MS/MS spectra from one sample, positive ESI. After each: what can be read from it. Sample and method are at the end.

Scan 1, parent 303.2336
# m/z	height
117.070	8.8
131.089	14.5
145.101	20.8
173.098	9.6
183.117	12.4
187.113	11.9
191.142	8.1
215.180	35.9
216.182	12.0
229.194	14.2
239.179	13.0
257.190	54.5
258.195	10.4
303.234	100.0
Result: Ion formula C20H31O2+; adduct and structure open. tR 546 s.
Assigned peaks: m/z 303.234 C20H31O2+ precursor; m/z 257.190 C18H25O+ (loss of C2H6O); m/z 239.179 C18H23+ (loss of C2H8O2); m/z 229.194 C17H25+ (loss of C3H6O2); m/z 215.180 C16H23+ (loss of C4H8O2); m/z 191.142 C13H19O+; m/z 187.113 C13H15O+; m/z 145.101 C11H13+; m/z 117.070 C9H9+

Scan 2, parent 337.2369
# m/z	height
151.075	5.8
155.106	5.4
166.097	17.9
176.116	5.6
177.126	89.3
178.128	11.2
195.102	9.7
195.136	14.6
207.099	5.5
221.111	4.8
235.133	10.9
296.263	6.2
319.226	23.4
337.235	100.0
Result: C18H34NaO4+; most likely C18H34O4 as [M+Na]+. No structure assigned. tR 406 s.
Assigned peaks: m/z 337.235 C18H34NaO4+ precursor; m/z 319.226 C18H32NaO3+ (loss of H2O); m/z 235.133 C12H20NaO3+; m/z 207.099 C10H16NaO3+; m/z 155.106 C9H15O2+; m/z 151.075 C9H11O2+

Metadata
Organism: Cyanobacteria
Acquired on: maXis
Study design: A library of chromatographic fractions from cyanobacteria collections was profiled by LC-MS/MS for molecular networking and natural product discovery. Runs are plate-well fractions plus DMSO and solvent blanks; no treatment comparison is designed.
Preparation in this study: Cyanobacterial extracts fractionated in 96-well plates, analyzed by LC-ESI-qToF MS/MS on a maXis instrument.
Method: LC-ESI-qToF MS/MS, maXis
Study: Cyanobacteria
Repository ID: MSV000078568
